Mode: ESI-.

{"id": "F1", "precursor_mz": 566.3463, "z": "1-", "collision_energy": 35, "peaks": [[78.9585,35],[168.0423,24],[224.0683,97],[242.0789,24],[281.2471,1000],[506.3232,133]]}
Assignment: Level 3: LPC 18:1 | C26H52NO7P | [M+HCOO]-. Double-bond position and branching are not determined. Observed at 8.0 min.
Assigned peaks: m/z 224.0683 C7H15NO5P-; m/z 281.2471 C18H33O2-; m/z 506.3232 C25H49NO7P- (loss of C2H4O2)

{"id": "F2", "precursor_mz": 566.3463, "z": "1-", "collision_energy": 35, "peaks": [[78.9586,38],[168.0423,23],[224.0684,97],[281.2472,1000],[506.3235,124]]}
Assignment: Lipid: LPC 18:1 (C26H52NO7P, [M+HCOO]-). Observed at 8.3 min.
Assigned peaks: m/z 224.0684 C7H15NO5P-; m/z 281.2472 C18H33O2-; m/z 506.3235 C25H49NO7P- (loss of C2H4O2)

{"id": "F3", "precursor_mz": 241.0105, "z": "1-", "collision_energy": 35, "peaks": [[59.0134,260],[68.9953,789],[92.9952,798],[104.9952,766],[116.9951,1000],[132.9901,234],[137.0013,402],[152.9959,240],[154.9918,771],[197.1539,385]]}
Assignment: Composition C6H4F7O2-; not identified further. Observed at 8.3 min.
Assigned peaks: m/z 59.0134 C2H3O2- (loss of C4HF7); m/z 68.9953 CF3- (loss of C5H4F4O2); m/z 92.9952 C3F3- (loss of C3H4F4O2); m/z 104.9952 C4F3- (loss of C2H4F4O2); m/z 116.9951 C5F3- (loss of CH4F4O2); m/z 137.0013 C5HF4- (loss of CH3F3O2); m/z 152.9959 C5HF4O- (loss of CH3F3O); m/z 154.9918 C5F5- (loss of CH4F2O2)

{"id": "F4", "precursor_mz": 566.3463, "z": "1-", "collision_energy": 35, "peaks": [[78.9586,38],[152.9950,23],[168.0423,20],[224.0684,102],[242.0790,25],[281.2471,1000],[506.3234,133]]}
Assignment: [M+HCOO]- of LPC 18:1, C26H52NO7P (rule-based lipid annotation). Observed at 8.8 min.
Assigned peaks: m/z 224.0684 C7H15NO5P-; m/z 281.2471 C18H33O2-; m/z 506.3234 C25H49NO7P- (loss of C2H4O2)

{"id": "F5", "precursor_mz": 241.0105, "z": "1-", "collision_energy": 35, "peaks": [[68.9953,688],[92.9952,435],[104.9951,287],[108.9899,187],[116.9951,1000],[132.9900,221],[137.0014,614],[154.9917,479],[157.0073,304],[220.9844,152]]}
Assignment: Composition C6H4F7O2-; not identified further. Observed at 8.0 min.
Assigned peaks: m/z 68.9953 CF3- (loss of C5H4F4O2); m/z 92.9952 C3F3- (loss of C3H4F4O2); m/z 104.9951 C4F3- (loss of C2H4F4O2); m/z 108.9899 C3F3O- (loss of C3H4F4O); m/z 116.9951 C5F3- (loss of CH4F4O2); m/z 154.9917 C5F5- (loss of CH4F2O2); m/z 157.0073 C5H2F5- (loss of CH2F2O2)

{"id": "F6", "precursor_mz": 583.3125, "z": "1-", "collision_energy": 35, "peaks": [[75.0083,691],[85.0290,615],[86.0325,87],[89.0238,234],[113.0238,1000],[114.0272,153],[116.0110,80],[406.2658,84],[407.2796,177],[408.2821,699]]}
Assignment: Ion C30H47O11-, likely [M-H]- of C30H48O11; structure open. Class: Steroids and steroid derivatives. Observed at 8.0 min.
Assigned peaks: m/z 75.0083 C2H3O3-; m/z 85.0290 C4H5O2-; m/z 89.0238 C3H5O3-; m/z 113.0238 C5H5O3-

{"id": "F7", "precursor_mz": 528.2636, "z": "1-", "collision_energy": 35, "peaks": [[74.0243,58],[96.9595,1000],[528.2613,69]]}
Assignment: Ion C26H42NO8S-, likely [M-H]- of C26H43NO8S; structure open. Class: Steroids and steroid derivatives. Observed at 8.4 min.
Assigned peaks: m/z 74.0243 C2H4NO2-; m/z 96.9595 HO4S-; m/z 528.2613 C26H42NO8S- (precursor)
Ranked candidates for C26H43NO8S [M-H]-: CC(CCC(=O)NCC(=O)O)C1CCC2C3C(O)CC4CC(OS(=O)(=O)O)CCC4(C)C3CCC12C, p=22%; glycochenodeoxycholic acid 7-sulfate, CC(CCC(=O)NCC(=O)O)C1CCC2C3C(OS(=O)(=O)O)CC4CC(O)CCC4(C)C3CCC12C, p=9%; something else, p=69%

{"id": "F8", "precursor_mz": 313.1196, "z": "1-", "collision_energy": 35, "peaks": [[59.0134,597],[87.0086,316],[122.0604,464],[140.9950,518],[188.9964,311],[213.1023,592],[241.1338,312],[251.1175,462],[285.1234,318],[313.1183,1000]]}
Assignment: Ion C17H17N2O4-, likely [M-H]- of C17H18N2O4; structure open. Observed at 8.1 min.
Assigned peaks: m/z 59.0134 C2H3O2-; m/z 87.0086 C3H3O3-; m/z 122.0604 C7H8NO- (loss of C10H9NO3); m/z 213.1023 C13H13N2O- (loss of C4H4O3); m/z 241.1338 C15H17N2O- (loss of C2O3); m/z 251.1175 C16H15N2O- (loss of CH2O3); m/z 285.1234 C16H17N2O3- (loss of CO); m/z 313.1183 C17H17N2O4- (precursor)
Ranked candidates for C17H18N2O4 [M-H]-: C=CC1=C(C)C(=O)NC1=Cc1[nH]c(C=O)c(CCC(=O)O)c1C, p=27%; C=CC1=C(C)C(=Cc2[nH]c(C=O)c(CCC(=O)O)c2C)NC1=O, p=18%; something else, p=55%

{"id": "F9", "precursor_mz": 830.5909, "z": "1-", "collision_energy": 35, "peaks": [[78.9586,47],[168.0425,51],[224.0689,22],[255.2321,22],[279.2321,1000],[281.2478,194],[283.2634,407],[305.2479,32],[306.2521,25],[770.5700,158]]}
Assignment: [M+HCOO]- of PC 36:2, C44H84NO8P (rule-based lipid annotation). Observed at 8.9 min.
Assigned peaks: m/z 78.9586 O3P-; m/z 168.0425 C4H11NO4P-; m/z 279.2321 C18H31O2-; m/z 281.2478 C18H33O2-; m/z 283.2634 C18H35O2-

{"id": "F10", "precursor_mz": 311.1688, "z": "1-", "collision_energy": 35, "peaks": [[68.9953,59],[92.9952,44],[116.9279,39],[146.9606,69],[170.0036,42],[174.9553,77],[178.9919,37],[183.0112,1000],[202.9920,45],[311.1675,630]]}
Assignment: Ion C17H27O3S-, likely [M-H]- of C17H28O3S; structure open. Observed at 8.9 min.
Assigned peaks: m/z 183.0112 C8H7O3S- (loss of C9H20); m/z 311.1675 C17H27O3S- (precursor)
Ranked candidates for C17H28O3S [M-H]-: 4-undecan-3-ylbenzenesulfonic acid, CCCCCCCCC(CC)c1ccc(S(=O)(=O)O)cc1, p=12%; 4-undecan-6-ylbenzenesulfonic acid, CCCCCC(CCCCC)c1ccc(S(=O)(=O)O)cc1, p=11%; 4-undecan-2-ylbenzenesulfonic acid, CCCCCCCCCC(C)c1ccc(S(=O)(=O)O)cc1, p=6%; C11-LAS, CCCCCCC(CCCC)c1ccc(S(=O)(=O)O)cc1, p=5%; something else, p=66%

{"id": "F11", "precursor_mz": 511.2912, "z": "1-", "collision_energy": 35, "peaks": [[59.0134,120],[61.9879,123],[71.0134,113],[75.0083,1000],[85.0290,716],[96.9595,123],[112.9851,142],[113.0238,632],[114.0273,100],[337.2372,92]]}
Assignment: Composition C27H43O9-; not identified further. Observed at 8.3 min.
Assigned peaks: m/z 59.0134 C2H3O2-; m/z 71.0134 C3H3O2-; m/z 75.0083 C2H3O3-; m/z 85.0290 C4H5O2-; m/z 113.0238 C5H5O3-; m/z 337.2372 C20H33O4- (loss of C7H10O5)

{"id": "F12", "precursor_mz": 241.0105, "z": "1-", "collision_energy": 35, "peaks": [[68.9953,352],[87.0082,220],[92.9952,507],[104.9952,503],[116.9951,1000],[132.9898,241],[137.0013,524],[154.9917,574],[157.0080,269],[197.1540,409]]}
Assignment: Composition C6H4F7O2-; not identified further. Observed at 8.2 min.
Assigned peaks: m/z 68.9953 CF3- (loss of C5H4F4O2); m/z 92.9952 C3F3- (loss of C3H4F4O2); m/z 104.9952 C4F3- (loss of C2H4F4O2); m/z 116.9951 C5F3- (loss of CH4F4O2); m/z 137.0013 C5HF4- (loss of CH3F3O2); m/z 154.9917 C5F5- (loss of CH4F2O2); m/z 157.0080 C5H2F5- (loss of CH2F2O2)

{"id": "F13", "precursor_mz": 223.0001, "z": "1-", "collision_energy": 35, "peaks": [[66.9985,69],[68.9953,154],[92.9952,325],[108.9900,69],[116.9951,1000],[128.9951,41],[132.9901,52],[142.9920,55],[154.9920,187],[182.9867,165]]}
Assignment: Composition C6H2F7O-; not identified further. Observed at 8.3 min.
Assigned peaks: m/z 66.9985 C4F- (loss of C2H2F6O); m/z 68.9953 CF3- (loss of C5H2F4O); m/z 92.9952 C3F3- (loss of C3H2F4O); m/z 108.9900 C3F3O- (loss of C3H2F4); m/z 116.9951 C5F3- (loss of CH2F4O); m/z 142.9920 C4F5- (loss of C2H2F2O)

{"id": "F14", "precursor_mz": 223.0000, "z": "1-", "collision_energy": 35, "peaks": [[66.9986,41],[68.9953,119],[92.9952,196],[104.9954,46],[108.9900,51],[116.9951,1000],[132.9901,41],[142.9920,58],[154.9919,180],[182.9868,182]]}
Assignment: Composition C6H2F7O-; not identified further. Observed at 8.3 min.
Assigned peaks: m/z 66.9986 C4F- (loss of C2H2F6O); m/z 68.9953 CF3- (loss of C5H2F4O); m/z 92.9952 C3F3- (loss of C3H2F4O); m/z 104.9954 C4F3- (loss of C2H2F4O); m/z 108.9900 C3F3O- (loss of C3H2F4); m/z 116.9951 C5F3- (loss of CH2F4O); m/z 142.9920 C4F5- (loss of C2H2F2O)

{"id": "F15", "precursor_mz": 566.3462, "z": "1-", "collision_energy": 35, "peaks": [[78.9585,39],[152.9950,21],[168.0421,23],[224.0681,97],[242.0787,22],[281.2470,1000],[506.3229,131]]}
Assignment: [M+HCOO]- of LPC 18:1, C26H52NO7P (rule-based lipid annotation). Observed at 8.5 min.
Assigned peaks: m/z 224.0681 C7H15NO5P-; m/z 281.2470 C18H33O2-; m/z 506.3229 C25H49NO7P- (loss of C2H4O2)

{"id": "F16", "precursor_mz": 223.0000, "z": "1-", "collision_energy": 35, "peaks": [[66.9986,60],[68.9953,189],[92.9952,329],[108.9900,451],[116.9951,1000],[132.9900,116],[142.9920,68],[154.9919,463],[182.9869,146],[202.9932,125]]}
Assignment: Ion C6H2F7O-, likely [M-H]- of C6H3F7O; structure open. Observed at 8.5 min.
Assigned peaks: m/z 66.9986 C4F- (loss of C2H2F6O); m/z 68.9953 CF3- (loss of C5H2F4O); m/z 92.9952 C3F3- (loss of C3H2F4O); m/z 108.9900 C3F3O- (loss of C3H2F4); m/z 116.9951 C5F3- (loss of CH2F4O); m/z 142.9920 C4F5- (loss of C2H2F2O); m/z 154.9919 C5F5- (loss of CH2F2O); m/z 202.9932 C6HF6O- (loss of HF)

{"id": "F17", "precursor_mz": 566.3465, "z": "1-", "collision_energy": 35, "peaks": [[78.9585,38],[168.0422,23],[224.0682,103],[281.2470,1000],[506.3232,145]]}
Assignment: lysophosphatidylcholine; LPC 18:1; C26H52NO7P; [M+HCOO]-. Observed at 8.9 min.
Assigned peaks: m/z 224.0682 C7H15NO5P-; m/z 281.2470 C18H33O2-; m/z 506.3232 C25H49NO7P- (loss of C2H4O2)

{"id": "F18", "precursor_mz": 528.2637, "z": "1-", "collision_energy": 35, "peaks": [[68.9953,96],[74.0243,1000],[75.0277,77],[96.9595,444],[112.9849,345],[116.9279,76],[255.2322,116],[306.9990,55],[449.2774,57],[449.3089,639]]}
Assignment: Ion C26H42NO8S-, likely [M-H]- of C26H43NO8S; structure open. Class: Steroids and steroid derivatives. Observed at 8.7 min.
Assigned peaks: m/z 74.0243 C2H4NO2-; m/z 96.9595 HO4S-; m/z 255.2322 C16H31O2-
Ranked candidates for C26H43NO8S [M-H]-: CC(CCC(=O)NCC(=O)O)C1CCC2C3C(O)CC4CC(OS(=O)(=O)O)CCC4(C)C3CCC12C, p=18%; glycochenodeoxycholic acid 7-sulfate, CC(CCC(=O)NCC(=O)O)C1CCC2C3C(OS(=O)(=O)O)CC4CC(O)CCC4(C)C3CCC12C, p=14%; something else, p=68%

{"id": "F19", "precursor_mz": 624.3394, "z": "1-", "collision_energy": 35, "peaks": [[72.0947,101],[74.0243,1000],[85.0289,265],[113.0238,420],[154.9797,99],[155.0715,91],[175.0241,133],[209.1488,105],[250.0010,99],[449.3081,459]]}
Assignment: Ion C32H50NO11-, likely [M-H]- of C32H51NO11; structure open. Class: Steroids and steroid derivatives. Observed at 7.9 min.
Assigned peaks: m/z 74.0243 C2H4NO2-; m/z 85.0289 C4H5O2-; m/z 113.0238 C5H5O3-; m/z 155.0715 C8H11O3-; m/z 175.0241 C6H7O6-
Ranked candidates for C32H51NO11 [M-H]-: Glycochenodeoxycholic acid 3-glucuronide, CC(CCC(=O)NCC(=O)O)C1CCC2C3C(O)CC4CC(OC5OC(C(=O)O)C(O)C(O)C5O)CCC4(C)C3CCC12C, p=18%; CC(CCC(=O)NCC(=O)O)C1CCC2C3CCC4CC(OC5OC(C(=O)O)C(O)C(O)C5O)CCC4(C)C3CC(O)C12C (in silico), p=3%; something else, p=79%

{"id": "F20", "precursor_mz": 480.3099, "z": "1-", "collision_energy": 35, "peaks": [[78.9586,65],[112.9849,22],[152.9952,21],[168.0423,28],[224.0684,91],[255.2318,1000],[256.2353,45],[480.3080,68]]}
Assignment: Composition C23H47NO7P-; not identified further. Observed at 8.9 min.
Assigned peaks: m/z 78.9586 O3P-; m/z 224.0684 C7H15NO5P-; m/z 255.2318 C16H31O2-; m/z 480.3080 C23H47NO7P- (precursor)

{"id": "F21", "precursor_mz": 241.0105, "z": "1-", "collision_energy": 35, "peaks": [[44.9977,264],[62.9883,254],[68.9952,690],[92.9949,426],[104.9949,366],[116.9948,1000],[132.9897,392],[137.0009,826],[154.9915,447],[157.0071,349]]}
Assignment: Composition C6H4F7O2-; not identified further. Observed at 7.9 min.
Assigned peaks: m/z 44.9977 CHO2- (loss of C5H3F7); m/z 62.9883 CFO2- (loss of C5H4F6); m/z 68.9952 CF3- (loss of C5H4F4O2); m/z 92.9949 C3F3- (loss of C3H4F4O2); m/z 104.9949 C4F3- (loss of C2H4F4O2); m/z 116.9948 C5F3- (loss of CH4F4O2); m/z 137.0009 C5HF4- (loss of CH3F3O2); m/z 154.9915 C5F5- (loss of CH4F2O2); m/z 157.0071 C5H2F5- (loss of CH2F2O2)

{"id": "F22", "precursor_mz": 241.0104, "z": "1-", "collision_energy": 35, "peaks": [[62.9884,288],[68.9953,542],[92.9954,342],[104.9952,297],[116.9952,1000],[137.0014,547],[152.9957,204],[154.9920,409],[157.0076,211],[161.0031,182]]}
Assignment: Composition C6H4F7O2-; not identified further. Observed at 8.1 min.
Assigned peaks: m/z 62.9884 CFO2- (loss of C5H4F6); m/z 68.9953 CF3- (loss of C5H4F4O2); m/z 92.9954 C3F3- (loss of C3H4F4O2); m/z 104.9952 C4F3- (loss of C2H4F4O2); m/z 116.9952 C5F3- (loss of CH4F4O2); m/z 152.9957 C5HF4O- (loss of CH3F3O); m/z 157.0076 C5H2F5- (loss of CH2F2O2); m/z 161.0031 C4H2F5O- (loss of C2H2F2O)

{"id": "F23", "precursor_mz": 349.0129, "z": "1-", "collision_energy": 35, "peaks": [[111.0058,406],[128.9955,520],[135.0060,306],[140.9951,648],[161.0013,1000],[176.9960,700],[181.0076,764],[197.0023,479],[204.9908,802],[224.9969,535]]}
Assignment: No confident match or formula. Observed at 7.9 min.

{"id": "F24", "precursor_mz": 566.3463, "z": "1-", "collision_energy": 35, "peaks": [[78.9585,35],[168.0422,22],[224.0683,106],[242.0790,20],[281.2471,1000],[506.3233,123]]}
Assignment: Level 3: LPC 18:1 | C26H52NO7P | [M+HCOO]-. Observed at 7.9 min.
Assigned peaks: m/z 224.0683 C7H15NO5P-; m/z 281.2471 C18H33O2-; m/z 506.3233 C25H49NO7P- (loss of C2H4O2)

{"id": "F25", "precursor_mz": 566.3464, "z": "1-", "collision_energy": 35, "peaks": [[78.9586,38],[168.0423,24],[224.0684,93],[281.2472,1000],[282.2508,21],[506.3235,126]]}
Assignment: lysophosphatidylcholine; LPC 18:1; C26H52NO7P; [M+HCOO]-. Observed at 8.6 min.
Assigned peaks: m/z 224.0684 C7H15NO5P-; m/z 281.2472 C18H33O2-; m/z 506.3235 C25H49NO7P- (loss of C2H4O2)

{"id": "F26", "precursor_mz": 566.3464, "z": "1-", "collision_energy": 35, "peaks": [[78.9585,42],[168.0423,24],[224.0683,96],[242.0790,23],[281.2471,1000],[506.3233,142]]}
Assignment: LPC 18:1, C26H52NO7P, [M+HCOO]-; lysophosphatidylcholine by its class-specific fragments. Observed at 8.8 min.
Assigned peaks: m/z 78.9585 O3P-; m/z 224.0683 C7H15NO5P-; m/z 281.2471 C18H33O2-; m/z 506.3233 C25H49NO7P- (loss of C2H4O2)

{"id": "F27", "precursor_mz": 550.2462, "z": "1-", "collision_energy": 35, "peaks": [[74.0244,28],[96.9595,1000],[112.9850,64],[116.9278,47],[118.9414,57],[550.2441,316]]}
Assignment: Ion C26H41NNaO8S-, likely [M+Na-2H]- of C26H43NO8S; structure open. Class: Steroids and steroid derivatives. This ion alone may not settle the call. Observed at 8.7 min.
Assigned peaks: m/z 96.9595 HO4S-; m/z 112.9850 C2H2NaO4-; m/z 550.2441 C26H41NNaO8S- (precursor)

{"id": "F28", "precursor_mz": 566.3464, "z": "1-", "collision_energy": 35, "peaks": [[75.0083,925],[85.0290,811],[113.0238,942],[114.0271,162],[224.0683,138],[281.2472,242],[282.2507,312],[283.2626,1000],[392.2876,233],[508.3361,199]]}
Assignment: Lipid: LPC 18:1 (C26H52NO7P, [M+HCOO]-). Observed at 8.2 min.
Assigned peaks: m/z 75.0083 C2H3O3-; m/z 85.0290 C4H5O2-; m/z 113.0238 C5H5O3-; m/z 224.0683 C7H15NO5P-; m/z 281.2472 C18H33O2-; m/z 283.2626 C18H35O2-

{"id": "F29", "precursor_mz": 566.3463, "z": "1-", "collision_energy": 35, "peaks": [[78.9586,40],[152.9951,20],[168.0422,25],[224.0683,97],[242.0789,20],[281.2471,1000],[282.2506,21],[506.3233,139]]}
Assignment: Level 3: LPC 18:1 | C26H52NO7P | [M+HCOO]-. Observed at 8.4 min.
Assigned peaks: m/z 224.0683 C7H15NO5P-; m/z 281.2471 C18H33O2-; m/z 506.3233 C25H49NO7P- (loss of C2H4O2)

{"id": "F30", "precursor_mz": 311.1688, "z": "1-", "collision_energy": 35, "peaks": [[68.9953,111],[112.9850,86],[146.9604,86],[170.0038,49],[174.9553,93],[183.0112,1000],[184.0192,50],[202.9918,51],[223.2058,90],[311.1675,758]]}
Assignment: Ion C17H27O3S-, likely [M-H]- of C17H28O3S; structure open. Observed at 8.8 min.
Assigned peaks: m/z 183.0112 C8H7O3S- (loss of C9H20); m/z 223.2058 C15H27O- (loss of C2O2S); m/z 311.1675 C17H27O3S- (precursor)
Ranked candidates for C17H28O3S [M-H]-: 4-undecylbenzenesulfonic acid, CCCCCCCCCCCc1ccc(S(=O)(=O)O)cc1, p=21%; something else, p=79%

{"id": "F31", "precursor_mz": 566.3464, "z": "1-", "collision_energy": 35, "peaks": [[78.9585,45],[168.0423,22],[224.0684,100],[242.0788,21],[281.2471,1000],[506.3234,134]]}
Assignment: lysophosphatidylcholine; LPC 18:1; C26H52NO7P; [M+HCOO]-. Observed at 8.6 min.
Assigned peaks: m/z 78.9585 O3P-; m/z 224.0684 C7H15NO5P-; m/z 281.2471 C18H33O2-; m/z 506.3234 C25H49NO7P- (loss of C2H4O2)

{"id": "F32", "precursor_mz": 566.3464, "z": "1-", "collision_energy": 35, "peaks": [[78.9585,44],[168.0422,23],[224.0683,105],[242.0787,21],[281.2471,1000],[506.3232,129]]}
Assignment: [M+HCOO]- of LPC 18:1, C26H52NO7P (rule-based lipid annotation). Observed at 8.1 min.
Assigned peaks: m/z 78.9585 O3P-; m/z 224.0683 C7H15NO5P-; m/z 281.2471 C18H33O2-; m/z 506.3232 C25H49NO7P- (loss of C2H4O2)

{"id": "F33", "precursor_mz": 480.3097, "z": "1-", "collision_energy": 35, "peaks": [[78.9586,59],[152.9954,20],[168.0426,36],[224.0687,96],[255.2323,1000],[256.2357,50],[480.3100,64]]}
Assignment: Composition C23H47NO7P-; not identified further. Class: Glycerophospholipids. Observed at 8.1 min.
Assigned peaks: m/z 78.9586 O3P-; m/z 224.0687 C7H15NO5P-; m/z 255.2323 C16H31O2-; m/z 480.3100 C23H47NO7P- (precursor)

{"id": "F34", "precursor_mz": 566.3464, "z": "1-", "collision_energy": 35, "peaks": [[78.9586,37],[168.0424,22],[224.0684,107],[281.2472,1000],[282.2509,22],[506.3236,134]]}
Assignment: Level 3: LPC 18:1 | C26H52NO7P | [M+HCOO]-. Observed at 8.7 min.
Assigned peaks: m/z 224.0684 C7H15NO5P-; m/z 281.2472 C18H33O2-; m/z 506.3236 C25H49NO7P- (loss of C2H4O2)

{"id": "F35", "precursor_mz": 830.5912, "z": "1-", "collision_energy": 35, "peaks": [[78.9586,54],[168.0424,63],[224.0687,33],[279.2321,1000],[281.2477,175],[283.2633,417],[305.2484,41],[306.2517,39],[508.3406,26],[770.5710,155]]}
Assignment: Fragments are those of a phosphatidylcholine. Mass fits PC 36:2, C44H84NO8P, as [M+HCOO]-. Observed at 9.0 min.
Assigned peaks: m/z 78.9586 O3P-; m/z 168.0424 C4H11NO4P-; m/z 279.2321 C18H31O2-; m/z 281.2477 C18H33O2-; m/z 283.2633 C18H35O2-

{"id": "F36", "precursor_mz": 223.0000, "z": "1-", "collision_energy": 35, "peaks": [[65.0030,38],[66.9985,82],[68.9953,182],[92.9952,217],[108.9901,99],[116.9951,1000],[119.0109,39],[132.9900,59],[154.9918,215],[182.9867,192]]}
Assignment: Ion C6H2F7O-, likely [M-H]- of C6H3F7O; structure open. Observed at 8.2 min.
Assigned peaks: m/z 66.9985 C4F- (loss of C2H2F6O); m/z 68.9953 CF3- (loss of C5H2F4O); m/z 92.9952 C3F3- (loss of C3H2F4O); m/z 108.9901 C3F3O- (loss of C3H2F4); m/z 116.9951 C5F3- (loss of CH2F4O); m/z 154.9918 C5F5- (loss of CH2F2O)

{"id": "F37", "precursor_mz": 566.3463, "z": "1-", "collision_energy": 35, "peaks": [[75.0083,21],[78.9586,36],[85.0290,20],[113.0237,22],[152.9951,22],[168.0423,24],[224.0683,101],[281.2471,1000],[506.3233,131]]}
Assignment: Fragments are those of a lysophosphatidylcholine. Mass fits LPC 18:1, C26H52NO7P, as [M+HCOO]-. Observed at 8.2 min.
Assigned peaks: m/z 224.0683 C7H15NO5P-; m/z 281.2471 C18H33O2-; m/z 506.3233 C25H49NO7P- (loss of C2H4O2)

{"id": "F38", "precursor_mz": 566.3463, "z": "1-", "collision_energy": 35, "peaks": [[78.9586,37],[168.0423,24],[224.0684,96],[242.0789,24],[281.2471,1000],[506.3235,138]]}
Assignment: Level 3: LPC 18:1 | C26H52NO7P | [M+HCOO]-. Observed at 8.1 min.
Assigned peaks: m/z 224.0684 C7H15NO5P-; m/z 281.2471 C18H33O2-; m/z 506.3235 C25H49NO7P- (loss of C2H4O2)

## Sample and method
Species: Homo sapiens
Instrument: Thermo Orbitrap Fusion Lumos Tribrid
Material: bone marrow serum
Clinical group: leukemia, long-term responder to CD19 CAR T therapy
Time: day 28 after CAR T infusion
Treatment: CD19 CAR T cell therapy
Method: reversed-phase negative
Sample metadata: outcome: Long-term responders
Dataset: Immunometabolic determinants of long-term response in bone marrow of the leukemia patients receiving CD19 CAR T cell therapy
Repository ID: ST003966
